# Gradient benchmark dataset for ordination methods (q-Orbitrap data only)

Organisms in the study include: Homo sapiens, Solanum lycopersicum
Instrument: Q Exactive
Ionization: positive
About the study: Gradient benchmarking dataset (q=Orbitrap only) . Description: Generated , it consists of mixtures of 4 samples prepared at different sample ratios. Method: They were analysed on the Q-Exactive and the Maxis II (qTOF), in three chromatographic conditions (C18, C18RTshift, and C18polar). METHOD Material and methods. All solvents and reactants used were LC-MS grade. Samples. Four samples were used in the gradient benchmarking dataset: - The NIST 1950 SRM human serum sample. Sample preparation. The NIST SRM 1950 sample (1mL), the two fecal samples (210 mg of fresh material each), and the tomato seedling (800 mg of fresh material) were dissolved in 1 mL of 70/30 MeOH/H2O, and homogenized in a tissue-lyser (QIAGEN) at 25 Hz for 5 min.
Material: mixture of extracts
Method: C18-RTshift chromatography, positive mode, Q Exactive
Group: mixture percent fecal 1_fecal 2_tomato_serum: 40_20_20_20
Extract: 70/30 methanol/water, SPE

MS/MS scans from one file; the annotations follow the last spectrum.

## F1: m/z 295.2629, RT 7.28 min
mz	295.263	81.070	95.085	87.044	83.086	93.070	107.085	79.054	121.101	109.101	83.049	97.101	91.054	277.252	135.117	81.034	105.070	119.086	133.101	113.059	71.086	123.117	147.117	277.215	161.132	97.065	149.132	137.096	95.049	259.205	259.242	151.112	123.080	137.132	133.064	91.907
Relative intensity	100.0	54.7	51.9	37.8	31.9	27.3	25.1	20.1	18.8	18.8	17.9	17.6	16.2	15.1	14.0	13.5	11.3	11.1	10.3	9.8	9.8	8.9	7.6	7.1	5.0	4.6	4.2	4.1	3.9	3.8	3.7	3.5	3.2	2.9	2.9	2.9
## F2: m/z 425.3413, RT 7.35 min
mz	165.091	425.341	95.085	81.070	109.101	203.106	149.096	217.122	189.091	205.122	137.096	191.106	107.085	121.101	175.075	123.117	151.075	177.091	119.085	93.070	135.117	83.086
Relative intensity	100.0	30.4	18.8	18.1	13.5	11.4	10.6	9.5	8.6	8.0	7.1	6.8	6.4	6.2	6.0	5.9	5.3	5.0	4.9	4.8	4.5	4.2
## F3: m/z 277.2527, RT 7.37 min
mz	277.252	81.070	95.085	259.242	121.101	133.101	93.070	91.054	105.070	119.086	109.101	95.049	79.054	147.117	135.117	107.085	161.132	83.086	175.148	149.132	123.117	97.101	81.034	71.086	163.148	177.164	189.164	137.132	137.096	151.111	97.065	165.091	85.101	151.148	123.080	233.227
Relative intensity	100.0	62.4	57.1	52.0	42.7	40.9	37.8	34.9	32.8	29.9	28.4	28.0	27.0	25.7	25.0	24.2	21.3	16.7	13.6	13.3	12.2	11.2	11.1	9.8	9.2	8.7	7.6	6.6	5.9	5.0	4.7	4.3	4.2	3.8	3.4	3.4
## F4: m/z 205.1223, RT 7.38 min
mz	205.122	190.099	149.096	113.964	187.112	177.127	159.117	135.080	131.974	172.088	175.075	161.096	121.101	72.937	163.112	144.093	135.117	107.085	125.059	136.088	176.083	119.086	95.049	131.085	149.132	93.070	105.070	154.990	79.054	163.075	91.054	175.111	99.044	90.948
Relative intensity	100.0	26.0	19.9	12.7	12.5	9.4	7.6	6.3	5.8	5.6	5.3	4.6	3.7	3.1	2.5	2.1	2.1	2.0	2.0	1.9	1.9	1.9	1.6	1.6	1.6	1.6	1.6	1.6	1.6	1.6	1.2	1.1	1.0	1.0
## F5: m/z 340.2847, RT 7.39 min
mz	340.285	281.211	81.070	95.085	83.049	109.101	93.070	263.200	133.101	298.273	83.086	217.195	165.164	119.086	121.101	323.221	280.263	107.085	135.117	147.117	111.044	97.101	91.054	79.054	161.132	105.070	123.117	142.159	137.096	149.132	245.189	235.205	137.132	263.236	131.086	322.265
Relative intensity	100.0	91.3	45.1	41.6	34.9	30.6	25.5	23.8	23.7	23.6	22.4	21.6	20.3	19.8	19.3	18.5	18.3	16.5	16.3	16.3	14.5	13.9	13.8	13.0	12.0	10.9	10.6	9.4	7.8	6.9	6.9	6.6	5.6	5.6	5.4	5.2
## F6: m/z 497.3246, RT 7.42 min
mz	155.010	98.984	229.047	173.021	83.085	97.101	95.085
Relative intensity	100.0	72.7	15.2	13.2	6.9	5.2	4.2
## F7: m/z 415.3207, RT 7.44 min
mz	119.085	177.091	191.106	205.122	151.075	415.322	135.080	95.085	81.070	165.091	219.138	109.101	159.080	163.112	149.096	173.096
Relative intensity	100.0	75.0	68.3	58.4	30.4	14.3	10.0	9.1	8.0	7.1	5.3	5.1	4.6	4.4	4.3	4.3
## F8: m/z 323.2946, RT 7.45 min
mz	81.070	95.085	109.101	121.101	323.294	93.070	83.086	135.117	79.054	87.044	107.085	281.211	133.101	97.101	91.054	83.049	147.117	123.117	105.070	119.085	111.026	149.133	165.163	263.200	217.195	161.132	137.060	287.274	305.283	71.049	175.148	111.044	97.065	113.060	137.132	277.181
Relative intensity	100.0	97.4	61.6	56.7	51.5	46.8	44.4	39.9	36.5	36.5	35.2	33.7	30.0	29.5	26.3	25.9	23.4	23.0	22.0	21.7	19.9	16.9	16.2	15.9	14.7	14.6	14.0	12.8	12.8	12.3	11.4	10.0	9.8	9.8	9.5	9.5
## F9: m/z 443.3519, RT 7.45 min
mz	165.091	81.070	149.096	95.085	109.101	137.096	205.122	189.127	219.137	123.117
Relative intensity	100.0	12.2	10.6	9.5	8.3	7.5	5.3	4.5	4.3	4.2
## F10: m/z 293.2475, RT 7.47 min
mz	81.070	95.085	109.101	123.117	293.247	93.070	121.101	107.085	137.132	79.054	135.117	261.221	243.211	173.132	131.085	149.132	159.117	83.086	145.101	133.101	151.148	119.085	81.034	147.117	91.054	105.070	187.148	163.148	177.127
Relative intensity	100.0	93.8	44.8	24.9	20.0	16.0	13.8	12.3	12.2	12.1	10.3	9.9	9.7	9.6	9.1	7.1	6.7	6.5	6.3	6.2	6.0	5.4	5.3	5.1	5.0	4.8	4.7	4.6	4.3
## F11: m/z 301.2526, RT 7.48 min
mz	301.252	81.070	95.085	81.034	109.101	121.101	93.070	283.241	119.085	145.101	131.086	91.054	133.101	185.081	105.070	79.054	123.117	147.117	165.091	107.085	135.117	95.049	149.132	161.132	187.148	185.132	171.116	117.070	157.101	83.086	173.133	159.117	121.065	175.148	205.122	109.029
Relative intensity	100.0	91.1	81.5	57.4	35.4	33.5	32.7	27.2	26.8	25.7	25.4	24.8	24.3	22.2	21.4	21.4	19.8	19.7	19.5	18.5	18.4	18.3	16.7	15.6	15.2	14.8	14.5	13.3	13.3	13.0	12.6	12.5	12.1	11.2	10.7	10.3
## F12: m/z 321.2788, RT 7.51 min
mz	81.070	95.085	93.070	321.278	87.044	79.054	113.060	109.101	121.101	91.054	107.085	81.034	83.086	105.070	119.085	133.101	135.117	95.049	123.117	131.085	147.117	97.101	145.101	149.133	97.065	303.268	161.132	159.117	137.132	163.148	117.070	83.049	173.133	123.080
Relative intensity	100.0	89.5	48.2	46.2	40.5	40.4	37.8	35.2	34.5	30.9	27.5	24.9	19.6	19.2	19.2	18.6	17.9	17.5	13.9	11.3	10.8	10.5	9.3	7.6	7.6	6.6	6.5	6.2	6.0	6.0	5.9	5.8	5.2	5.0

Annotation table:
F1 (295.2629): The ion is C19H35O2+.
Peaks:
  m/z 71.086 C5H11+
  m/z 79.054 C6H7+
  m/z 81.034 C5H5O+
  m/z 81.070 C6H9+
  m/z 83.049 C5H7O+
  m/z 83.086 C6H11+
  m/z 87.044 C4H7O2+
  m/z 91.054 C7H7+
  m/z 93.070 C7H9+
  m/z 95.049 C6H7O+
  m/z 95.085 C7H11+
  m/z 97.065 C6H9O+
  m/z 97.101 C7H13+
  m/z 105.070 C8H9+
  m/z 107.085 C8H11+
  m/z 109.101 C8H13+
  m/z 113.059 C6H9O2+
  m/z 119.086 C9H11+
  m/z 123.080 C8H11O+
  m/z 137.096 C9H13O+
  m/z 137.132 C10H17+
  m/z 147.117 C11H15+
  m/z 149.132 C11H17+
  m/z 151.112 C10H15O+
  m/z 161.132 C12H17+
  m/z 259.242 C19H31+ (loss of 2 H2O)
  m/z 277.252 C19H33O+ (loss of H2O)
  m/z 295.263 C19H35O2+ precursor
F2 (425.3413): Ion C29H45O2+, likely [M+H]+ of C29H44O2; structure open. Class: Prenol lipids.
Peaks:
  m/z 81.070 C6H9+
  m/z 83.086 C6H11+
  m/z 93.070 C7H9+
  m/z 95.085 C7H11+
  m/z 107.085 C8H11+
  m/z 109.101 C8H13+
  m/z 119.085 C9H11+
  m/z 137.096 C9H13O+
  m/z 149.096 C10H13O+
  m/z 151.075 C9H11O2+
  m/z 165.091 C10H13O2+
  m/z 175.075 C11H11O2+
  m/z 177.091 C11H13O2+
  m/z 189.091 C12H13O2+
  m/z 191.106 C12H15O2+
  m/z 203.106 C13H15O2+
  m/z 205.122 C13H17O2+
  m/z 217.122 C14H17O2+
  m/z 425.341 C29H45O2+ precursor
Candidates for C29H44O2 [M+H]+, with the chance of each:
  alpha-Tocotrienol, CC(C)=CCCC(C)=CCCC(C)=CCCC1(C)CCc2c(C)c(O)c(C)c(C)c2O1: 55%
  C=CC(=C(C)CCC=C(C)CCCC(C)C)C1(C)CCc2c(C)c(O)c(C)c(C)c2O1: 3%
  not listed: 42%
F3 (277.2527): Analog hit: FA 18:2 | [M+H-H2O]+ | delta +14.0157 | +CH2. That gives C19H33O+. Probably one more CH2 (methylated form or homolog); the site is not known. Treat the relationship as a lead only.
Peaks:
  m/z 79.054 C6H7+
  m/z 81.070 C6H9+
  m/z 83.086 C6H11+
  m/z 85.101 C6H13+
  m/z 91.054 C7H7+
  m/z 93.070 C7H9+
  m/z 95.085 C7H11+
  m/z 97.065 C6H9O+
  m/z 97.101 C7H13+
  m/z 105.070 C8H9+
  m/z 107.085 C8H11+
  m/z 109.101 C8H13+
  m/z 119.086 C9H11+
  m/z 123.080 C8H11O+
  m/z 137.096 C9H13O+
  m/z 137.132 C10H17+
  m/z 147.117 C11H15+
  m/z 149.132 C11H17+
  m/z 151.111 C10H15O+
  m/z 151.148 C11H19+
  m/z 161.132 C12H17+
  m/z 163.148 C12H19+
  m/z 175.148 C13H19+
  m/z 177.164 C13H21+
  m/z 189.164 C14H21+ (loss of C5H12O)
  m/z 233.227 C17H29+ (loss of C2H4O)
  m/z 259.242 C19H31+ (loss of H2O)
  m/z 277.252 C19H33O+ precursor
F4 (205.1223): Ion C13H17O2+, likely [M+H]+ of C13H16O2; structure open.
Peaks:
  m/z 79.054 C6H7+
  m/z 91.054 C7H7+
  m/z 93.070 C7H9+
  m/z 95.049 C6H7O+
  m/z 99.044 C5H7O2+
  m/z 105.070 C8H9+
  m/z 107.085 C8H11+ (loss of C5H6O2)
  m/z 119.086 C9H11+ (loss of C4H6O2)
  m/z 125.059 C7H9O2+ (loss of C6H8)
  m/z 131.085 C10H11+ (loss of C3H6O2)
  m/z 135.080 C9H11O+ (loss of C4H6O)
  m/z 149.096 C10H13O+ (loss of C3H4O)
  m/z 149.132 C11H17+ (loss of C2O2)
  m/z 159.117 C12H15+ (loss of CH2O2)
  m/z 161.096 C11H13O+ (loss of C2H4O)
  m/z 163.075 C10H11O2+ (loss of C3H6)
  m/z 163.112 C11H15O+ (loss of C2H2O)
  m/z 172.088 C12H12O+•
  m/z 175.075 C11H11O2+ (loss of C2H6)
  m/z 175.111 C12H15O+ (loss of CH2O)
  m/z 177.127 C12H17O+ (loss of CO)
  m/z 187.112 C13H15O+ (loss of H2O)
  m/z 190.099 C12H14O2+•
  m/z 205.122 C13H17O2+ precursor
Candidates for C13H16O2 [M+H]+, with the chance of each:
  2,5,7,8-tetramethyl-2H-chromen-6-ol, Cc1c(C)c2c(c(C)c1O)C=CC(C)O2: 26%
  2,2,3,5,6-pentamethyl-1-benzofuran-4-one, CC1=C(C)C(=O)C2=C(C)C(C)(C)OC2=C1: 4%
  not listed: 70%
F5 (340.2847): The ion is C20H38NO3+.
Peaks:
  m/z 79.054 C6H7+
  m/z 81.070 C6H9+
  m/z 83.049 C5H7O+
  m/z 83.086 C6H11+
  m/z 91.054 C7H7+
  m/z 93.070 C7H9+
  m/z 95.085 C7H11+
  m/z 97.101 C7H13+
  m/z 105.070 C8H9+
  m/z 107.085 C8H11+
  m/z 109.101 C8H13+
  m/z 111.044 C6H7O2+
  m/z 119.086 C9H11+
  m/z 131.086 C10H11+
  m/z 137.096 C9H13O+
  m/z 137.132 C10H17+
  m/z 142.159 C9H20N+
  m/z 147.117 C11H15+
  m/z 149.132 C11H17+
  m/z 161.132 C12H17+
  m/z 165.164 C12H21+
  m/z 235.205 C16H27O+
  m/z 245.189 C17H25O+ (loss of C3H13NO2)
  m/z 263.200 C17H27O2+ (loss of C3H11NO)
  m/z 263.236 C18H31O+ (loss of C2H7NO2)
  m/z 280.263 C18H34NO+ (loss of C2H4O2)
  m/z 281.211 C17H29O3+ (loss of C3H9N)
  m/z 298.273 C18H36NO2+ (loss of C2H2O)
  m/z 340.285 C20H38NO3+ precursor
F6 (497.3246): Lipid LPG O-18:1 (C24H49O8P, [M+H]+); chains and positions are not fixed.
Peaks:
  m/z 83.085 C6H11+
  m/z 95.085 C7H11+
  m/z 97.101 C7H13+
  m/z 98.984 H4O4P+
  m/z 155.010 C3H8O5P+
  m/z 173.021 C3H10O6P+
  m/z 229.047 C6H14O7P+
F7 (415.3207): The ion is C27H43O3+.
Peaks:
  m/z 81.070 C6H9+
  m/z 95.085 C7H11+
  m/z 109.101 C8H13+
  m/z 119.085 C9H11+
  m/z 135.080 C9H11O+
  m/z 149.096 C10H13O+
  m/z 151.075 C9H11O2+
  m/z 159.080 C11H11O+
  m/z 163.112 C11H15O+
  m/z 165.091 C10H13O2+
  m/z 173.096 C12H13O+
  m/z 177.091 C11H13O2+
  m/z 191.106 C12H15O2+
  m/z 205.122 C13H17O2+
  m/z 219.138 C14H19O2+
  m/z 415.322 C27H43O3+ precursor
F8 (323.2946): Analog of FA 20:2; mass difference +14.0157, +CH2. Likely C21H38O2, observed as [M+H]+. Probably one more CH2 (methylated form or homolog); the site is not known. The formula is firmer than the structure.
Peaks:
  m/z 79.054 C6H7+
  m/z 81.070 C6H9+
  m/z 83.049 C5H7O+
  m/z 83.086 C6H11+
  m/z 91.054 C7H7+
  m/z 93.070 C7H9+
  m/z 95.085 C7H11+
  m/z 97.065 C6H9O+
  m/z 97.101 C7H13+
  m/z 105.070 C8H9+
  m/z 107.085 C8H11+
  m/z 109.101 C8H13+
  m/z 119.085 C9H11+
  m/z 137.132 C10H17+
  m/z 147.117 C11H15+
  m/z 149.133 C11H17+
  m/z 161.132 C12H17+
  m/z 165.163 C12H21+
  m/z 175.148 C13H19+
  m/z 287.274 C21H35+ (loss of 2 H2O)
  m/z 305.283 C21H37O+ (loss of H2O)
  m/z 323.294 C21H39O2+ precursor
F9 (443.3519): The ion is C29H47O3+. Class: Prenol lipids.
Peaks:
  m/z 81.070 C6H9+
  m/z 95.085 C7H11+
  m/z 109.101 C8H13+
  m/z 137.096 C9H13O+
  m/z 149.096 C10H13O+
  m/z 165.091 C10H13O2+
  m/z 189.127 C13H17O+
  m/z 205.122 C13H17O2+
  m/z 219.137 C14H19O2+
F10 (293.2475): Ion C19H33O2+, likely [M+H]+ of C19H32O2; structure open. Class: Fatty Acyls.
Peaks:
  m/z 79.054 C6H7+
  m/z 81.034 C5H5O+
  m/z 81.070 C6H9+
  m/z 83.086 C6H11+
  m/z 91.054 C7H7+
  m/z 93.070 C7H9+
  m/z 95.085 C7H11+
  m/z 105.070 C8H9+
  m/z 107.085 C8H11+
  m/z 109.101 C8H13+
  m/z 119.085 C9H11+
  m/z 131.085 C10H11+
  m/z 137.132 C10H17+
  m/z 145.101 C11H13+
  m/z 147.117 C11H15+
  m/z 149.132 C11H17+
  m/z 151.148 C11H19+
  m/z 159.117 C12H15+
  m/z 163.148 C12H19+
  m/z 177.127 C12H17O+
  m/z 243.211 C18H27+ (loss of CH6O2)
  m/z 261.221 C18H29O+ (loss of CH4O)
  m/z 293.247 C19H33O2+ precursor
F11 (301.2526): The ion is C21H33O+.
Peaks:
  m/z 79.054 C6H7+
  m/z 81.034 C5H5O+
  m/z 81.070 C6H9+
  m/z 83.086 C6H11+
  m/z 91.054 C7H7+
  m/z 93.070 C7H9+
  m/z 95.049 C6H7O+
  m/z 95.085 C7H11+
  m/z 105.070 C8H9+
  m/z 107.085 C8H11+
  m/z 109.101 C8H13+
  m/z 117.070 C9H9+
  m/z 119.085 C9H11+
  m/z 121.065 C8H9O+
  m/z 131.086 C10H11+
  m/z 145.101 C11H13+
  m/z 147.117 C11H15+
  m/z 149.132 C11H17+
  m/z 157.101 C12H13+
  m/z 159.117 C12H15+
  m/z 161.132 C12H17+
  m/z 171.116 C13H15+
  m/z 173.133 C13H17+
  m/z 175.148 C13H19+
  m/z 185.132 C14H17+
  m/z 187.148 C14H19+
  m/z 283.241 C21H31+ (loss of H2O)
  m/z 301.252 C21H33O+ precursor
F12 (321.2788): The ion is C21H37O2+.
Peaks:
  m/z 79.054 C6H7+
  m/z 81.034 C5H5O+
  m/z 81.070 C6H9+
  m/z 83.049 C5H7O+
  m/z 83.086 C6H11+
  m/z 87.044 C4H7O2+
  m/z 91.054 C7H7+
  m/z 93.070 C7H9+
  m/z 95.049 C6H7O+
  m/z 95.085 C7H11+
  m/z 97.065 C6H9O+
  m/z 97.101 C7H13+
  m/z 105.070 C8H9+
  m/z 107.085 C8H11+
  m/z 109.101 C8H13+
  m/z 113.060 C6H9O2+
  m/z 117.070 C9H9+
  m/z 119.085 C9H11+
  m/z 123.080 C8H11O+
  m/z 131.085 C10H11+
  m/z 137.132 C10H17+
  m/z 145.101 C11H13+
  m/z 147.117 C11H15+
  m/z 149.133 C11H17+
  m/z 159.117 C12H15+
  m/z 161.132 C12H17+
  m/z 163.148 C12H19+
  m/z 173.133 C13H17+
  m/z 303.268 C21H35O+ (loss of H2O)
  m/z 321.278 C21H37O2+ precursor
